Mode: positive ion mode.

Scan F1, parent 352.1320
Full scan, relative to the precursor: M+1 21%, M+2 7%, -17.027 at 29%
317.0824 6
220.0473 10
220.0368 10
217.0600 39 C11H9N2O3+
202.0380 6
202.0220 10
176.0737 18 C7H14NO2S+
160.0419 100 C6H10NO2S+
148.0808 10
148.0740 6
120.0801 13 C8H10N+
116.0720 6
114.0342 27
98.0540 6
91.0510 6 C2H7N2O2+
75.0566 6 C2H7N2O+
72.0797 6 C4H10N+
70.0634 10
Ion formula C16H22N3O4S+; adduct and structure open. Elutes at 3.4 min.
Possible structures (probability): Penicillin G, CC1(C)SC2C(NC(=O)Cc3ccccc3)C(=O)N2C1C(=O)O as [M+NH4]+: 0.30; Epicillin, CC1(C)SC2C(NC(=O)C(N)C3=CCC=CC3)C(=O)N2C1C(=O)O as [M+H]+: 0.15; something else: 0.55

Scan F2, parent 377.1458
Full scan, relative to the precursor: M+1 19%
359.1273 5
316.1271 5 C16H18N3O4+
243.0896 100
198.0767 5
198.0629 6
172.0967 5
69.0345 5 C4H5O+
69.0298 6
61.0288 5 C2H5O2+
Level 3: C17H20N4O6 | [M+H]+ | Riboflavin or isomer | Cc1cc2nc3c(=O)[nH]c(=O)nc-3n(CC(O)C(O)C(O)CO)c2cc1C. Elutes at 3.5 min.

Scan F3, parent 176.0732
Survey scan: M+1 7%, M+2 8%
130.0895 33
105.0039 33
84.0406 33
70.0647 33 C4H8N+
61.0102 100 C2H5S+
58.9944 67 C2H3S+
56.0510 67
44.0467 33
Ion formula C7H14NO2S+; adduct and structure open. Elutes at 3.6 min.

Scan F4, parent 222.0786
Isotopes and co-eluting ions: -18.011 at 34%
174.0733 19
133.0342 18
130.0478 9
128.0746 17
110.0600 66
104.0514 57 C4H10NS+
102.0529 16
87.0283 9
84.0432 42 C4H6NO+
74.0617 7
74.0254 9
72.0452 22
61.0102 100 C2H5S+
57.0337 5 C3H5O+
56.0489 91 C3H6N+
55.0153 7
45.0324 7
44.0141 5
Level 3: related to the [M+H]+ ion of N-formyl-l-methionine, CSCCC(NC=O)C(=O)O, with +C2H4O (+44.0262 Da). Ion C8H16NO4S+, neutral C8H15NO4S. The link is tentative. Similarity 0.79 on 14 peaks. Elutes at 3.6 min.

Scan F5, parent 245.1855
181.0744 9
157.0624 9
142.0275 9
113.0460 27
113.0386 9 C9H5+
113.0281 9
86.0974 100 C5H12N+
69.0731 9
44.0476 9
Ion C12H25N2O3+, likely [M+H]+ of C12H24N2O3; structure open. Elutes at 3.6 min.
Possible structures for C12H24N2O3 [M+H]+ (probability): Leucylleucine, CC(C)CC(N)C(=O)NC(CC(C)C)C(=O)O: 0.30; H-Leu-Ile-OH, CCC(C)C(NC(=O)C(N)CC(C)C)C(=O)O: 0.04; H-Ile-Leu-OH, CCC(C)C(N)C(=O)NC(CC(C)C)C(=O)O: 0.03; something else: 0.63

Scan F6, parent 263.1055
221.1307 9
204.1007 14
170.0623 9 C8H12NOS+
144.0695 9
128.0651 9
128.0476 9
116.0206 14
104.0513 14 C4H10NS+
102.0557 57 C4H8NO2+
102.0372 43 C4H8NS+
88.0222 9 C3H6NS+
86.0101 9
85.0108 14 C4H5S+
76.0362 9
70.0623 9
59.0494 100 C3H7O+
56.0499 9 C3H6N+
44.0467 5
Ion formula C10H19N2O4S+; adduct and structure open. This ion alone may not settle the call. Elutes at 3.6 min.

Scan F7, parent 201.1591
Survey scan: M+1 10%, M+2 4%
142.0878 21
100.0752 100 C5H10NO+
83.0478 52 C5H7O+
72.0428 11
55.0560 8
Ion formula C10H21N2O2+; adduct and structure open. Elutes at 3.6 min.
Possible structures for C10H21N2O2 [M]+ (probability): CC(=O)CC(C[N+](C)(C)C)NC(C)=O (in silico): 0.13; CC(=O)NC(=O)CCCC[N+](C)(C)C (in silico): 0.03; something else: 0.84

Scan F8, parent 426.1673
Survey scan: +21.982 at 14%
426.1705 5 C19H28N3O6S+ (precursor)
303.1125 5
279.1458 10
263.1445 10
253.1186 10 C12H17N2O4+
235.1073 10 C12H15N2O3+
208.1154 5 C12H18NS+
184.0840 10
184.0668 5
146.0599 10 C9H8NO+
120.0818 100 C8H10N+
106.0476 5
104.0528 10 C4H10NS+
98.0569 10
70.0671 10
Ion C19H28N3O6S+, likely [M+H]+ of C19H27N3O6S; structure open. Elutes at 3.6 min.
Possible structures for C19H27N3O6S [M+H]+ (probability): CSCCC(NC(C)=O)C(=O)NC(Cc1ccccc1)C(=O)NC(CO)C(=O)O (in silico): 0.23; something else: 0.77

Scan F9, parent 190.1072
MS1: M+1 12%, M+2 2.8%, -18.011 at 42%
72.0797 100 C4H10N+
55.0549 12 C4H7+
45.0361 6
Ion formula C8H16NO4+; adduct and structure open. Elutes at 3.7 min.

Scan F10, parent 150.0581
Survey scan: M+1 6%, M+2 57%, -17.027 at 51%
61.0113 100 C2H5S+
56.0520 55
44.9757 11
41.0399 11 C3H5+
Ion formula C5H12NO2S+; adduct and structure open. Class: Carboxylic acids and derivatives. Elutes at 3.7 min.

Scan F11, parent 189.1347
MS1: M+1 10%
70.0646 100 C4H8N+
60.0568 12
Ion C7H17N4O2+, likely [M+H]+ of C7H16N4O2; structure open. Elutes at 3.7 min.
Possible structures for C7H16N4O2 [M+H]+ (probability): Arginine methyl ester, COC(=O)C(N)CCCN=C(N)N: 0.11; something else: 0.89

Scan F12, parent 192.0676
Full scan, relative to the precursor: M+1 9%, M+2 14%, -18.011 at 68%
144.0693 6
133.0259 19
104.0527 44 C4H10NS+
102.0570 12
98.0596 66 C5H8NO+
87.0282 11
84.0457 12 C4H6NO+
74.0616 9
74.0217 6
68.0503 11 C4H6N+
61.0113 79 C2H5S+
56.0488 100 C3H6N+
43.0166 18 C2H3O+
[M+H]+ of N-acetyl-dl-methionine (C7H13NO3S); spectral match. C(CCSC)(NC(C)=O)C(=O)O. Elutes at 3.7 min.

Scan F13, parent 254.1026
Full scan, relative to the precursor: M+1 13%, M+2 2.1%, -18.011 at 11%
165.0528 4
136.0739 100
123.0439 7 C7H7O2+
119.0475 12
91.0536 12 C7H7+
Ion formula C12H16NO5+; adduct and structure open. Elutes at 3.7 min.

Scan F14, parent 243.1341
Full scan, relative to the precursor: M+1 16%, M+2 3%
142.0289 5
140.0197 6
132.0971 5
129.0671 6 C5H9N2O2+
98.9940 6
86.0973 100 C5H12N+
84.0443 95 C4H6NO+
56.0498 6 C3H6N+
Ion formula C11H19N2O4+; adduct and structure open. Class: Carboxylic acids and derivatives. Elutes at 3.7 min.

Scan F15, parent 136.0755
107.0467 16
91.0549 100 C7H7+
77.0417 5
65.0368 21
Ion formula C8H10NO+; adduct and structure open. This ion alone may not settle the call. Possibly an in-source product of F13. Elutes at 3.7 min.

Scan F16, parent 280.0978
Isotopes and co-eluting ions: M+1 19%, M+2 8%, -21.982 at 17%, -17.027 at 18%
234.0823 25
162.0247 25
150.0176 13
149.0227 38 C8H5O3+
147.0684 13
147.0514 50
146.0681 25
146.0562 38 C7H9NNaO+
123.0454 100 C7H7O2+
119.0475 38 C6H8NaO+
116.0553 25
116.0432 13
107.0438 13
95.0481 13
91.0563 13 C4H11S+
89.0414 25 C4H9S+
86.0230 13 C3H4NO2+
84.0430 13
Ion formula C12H19NNaO3S+; adduct and structure open. This ion alone may not settle the call. Elutes at 3.8 min.

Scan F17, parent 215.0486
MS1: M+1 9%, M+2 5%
169.0595 21 C7H9N2O3+
151.0505 5 C7H7N2O2+
141.0661 6 C6H9N2O2+
125.0708 100 C6H9N2O+
97.0769 16 C5H9N2+
Ion formula probably C8H11N2O3S+. Elutes at 3.8 min.

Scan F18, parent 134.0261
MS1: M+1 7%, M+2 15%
88.0222 100 C3H6NS+
86.9903 9 C3H3OS+
76.0264 5
76.0215 5 C2H6NS+
70.0329 5
61.0080 9
58.9955 91 C2H3S+
57.9874 9
44.0514 16
42.0316 5
C4H7NO2S, seen as [M+H]+. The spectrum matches Thiazolidine-4-carboxylic acid, C1SCNC1C(=O)O (MSI level 2). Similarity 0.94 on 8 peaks. Elutes at 3.8 min.

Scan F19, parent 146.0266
112.1112 13
105.0039 7
100.0189 33
86.9929 13
86.9824 7
84.0741 7
72.0821 33
58.9955 100 C2H3S+
58.0655 7 C3H8N+
57.9863 20
Ion formula C5H8NO2S+; adduct and structure open. Class: Carboxylic acids and derivatives. Elutes at 3.8 min.

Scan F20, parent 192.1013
147.0959 6
147.0295 6
89.0217 88
88.0196 100
86.0609 22 C4H8NO+
77.0233 6
76.0411 6
76.0178 6
68.0480 6 C4H6N+
62.0109 6
61.0124 12
60.0460 6
60.0003 9
58.9944 9
56.0478 6
44.0486 9 C2H6N+
42.0316 9
Ion formula C11H14NO2+; adduct and structure open. May be an in-source fragment. Elutes at 3.8 min.

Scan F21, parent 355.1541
250.0982 100 C7H16N5O3S+
250.0849 75
235.0145 25
136.0774 25
136.0610 75 C5H6N5+
97.0285 75 C5H5O2+
58.0645 50 C3H8N+
58.0602 25
57.0676 25
Ion C14H23N6O3S+, likely [M]+ of C14H23N6O3S; structure open. Class: 5'-deoxyribonucleosides. Elutes at 3.8 min.
Possible structures for C14H23N6O3S [M]+ (probability): S-Adenosylmethioninamine, C[S+](CCCN)CC1OC(n2cnc3c(N)ncnc32)C(O)C1O: 0.60; something else: 0.40

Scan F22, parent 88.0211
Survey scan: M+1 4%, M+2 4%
88.0249 20
61.0114 7 C2H5S+
58.9955 100 C2H3S+
57.9853 20
44.9805 14 CHS+
44.0514 14
43.9703 7
43.0232 7
Ion formula C3H6NS+; adduct and structure open. May be an in-source fragment. Elutes at 3.9 min.

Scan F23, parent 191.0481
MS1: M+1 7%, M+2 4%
88.0209 100 C3H6NS+
76.0203 5 C2H6NS+
58.9955 9 C2H3S+
Ion C6H11N2O3S+, likely [M+H]+ of C6H10N2O3S; structure open. Elutes at 3.9 min.
Possible structures for C6H10N2O3S [M+H]+ (probability): 2-[[(4R)-1,3-thiazolidine-4-carbonyl]amino]acetic acid, O=C(O)CNC(=O)C1CSCN1 (in silico): 0.22; something else: 0.78

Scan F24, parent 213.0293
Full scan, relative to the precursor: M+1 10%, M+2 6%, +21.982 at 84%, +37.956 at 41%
88.0223 100 C3H6NS+
58.9988 20
55.0529 10 C4H7+
Ion C6H10N2NaO3S+, likely [M+Na]+ of C6H10N2O3S; structure open. This ion alone may not settle the call. Elutes at 3.9 min.

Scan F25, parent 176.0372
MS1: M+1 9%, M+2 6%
130.0317 11 C5H8NOS+
112.0189 52
104.9981 7
99.0137 5
97.0548 5
88.0419 5
86.9876 17
86.0048 73 C3H4NS+
85.0082 7
84.0431 100 C4H6NO+
76.0214 5 C2H6NS+
72.0427 7
71.0668 5
70.0646 5 C4H8N+
58.9944 82 C2H3S+
57.9852 7
46.9958 5 CH3S+
45.0342 11 C2H5O+
Ion formula C6H10NO3S+; adduct and structure open. Elutes at 4.0 min.
Possible structures for C6H9NO3S [M+H]+ (probability): 2-acetyl-1,3-thiazolidine-4-carboxylic acid, CC(=O)C1NC(C(=O)O)CS1: 0.26; O=CCC1NC(C(=O)O)CS1 (in silico): 0.05; O=CC=CNC(CS)C(=O)O (in silico): 0.03; something else: 0.66

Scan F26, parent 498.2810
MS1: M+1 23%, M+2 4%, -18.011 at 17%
393.2255 13 C22H33O6+
326.2562 7
326.2410 7
313.2732 100 C19H37O3+
313.2384 7 C18H33O4+
261.0763 7 C14H13O5+
242.0481 7
155.0121 20
106.0446 7
88.0419 26
60.0438 7 C2H6NO+
Ion formula C22H45NO9P+; adduct and structure open. Elutes at 4.0 min.

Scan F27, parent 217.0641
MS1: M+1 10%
169.0540 9
155.0803 18 C7H11N2O2+
129.1008 9 C6H13N2O+
127.0683 9
125.0740 36
118.0897 18
114.0537 18 C5H8NO2+
114.0417 50
111.0454 18 C6H7O2+
97.0755 9 C5H9N2+
88.0182 9
81.0607 27
72.0809 100 C4H10N+
72.0475 18
68.0480 9 C4H6N+
58.9922 9
Ion formula C8H13N2O3S+; adduct and structure open. This ion alone may not settle the call. Elutes at 4.0 min.

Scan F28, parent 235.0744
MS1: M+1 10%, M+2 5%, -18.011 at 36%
132.0472 8 C5H10NOS+
114.0372 100 C5H8NS+
88.0182 11
87.0230 4
81.0569 17
80.0492 5 C5H6N+
74.0604 4 C3H8NO+
74.0048 9 C2H4NS+
58.9954 5 C2H3S+
Ion C8H15N2O4S+, likely [M+H]+ of C8H14N2O4S; structure open. Class: Carboxylic acids and derivatives. Elutes at 4.0 min.

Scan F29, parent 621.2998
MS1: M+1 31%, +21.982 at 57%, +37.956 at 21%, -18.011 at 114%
603.3091 20
603.2988 27
441.2408 92 C21H39NaO6P+
361.2719 100
357.0482 13
343.2546 13
339.2957 20
335.0717 20
287.2351 20
287.2232 20 C16H31O4+
283.0305 13
283.0163 20
269.2266 33 C20H29+
264.9916 13 C11H6O6P+
245.2219 13
203.1862 13
203.1742 13
155.0156 27
Lipid LPI 18:1 (C27H51O12P, [M+Na]+); chains and positions are not fixed. This ion alone may not settle the call. Elutes at 4.0 min.

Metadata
Organism: Homo sapiens
MS platform: ABI Sciex 6600 TripleTOF
Study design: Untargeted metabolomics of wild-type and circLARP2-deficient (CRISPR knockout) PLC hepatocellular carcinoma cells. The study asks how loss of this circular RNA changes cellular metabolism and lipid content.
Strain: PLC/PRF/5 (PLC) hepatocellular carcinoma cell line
Material: Cultured cells
Genotype: circLARP2 knockout
This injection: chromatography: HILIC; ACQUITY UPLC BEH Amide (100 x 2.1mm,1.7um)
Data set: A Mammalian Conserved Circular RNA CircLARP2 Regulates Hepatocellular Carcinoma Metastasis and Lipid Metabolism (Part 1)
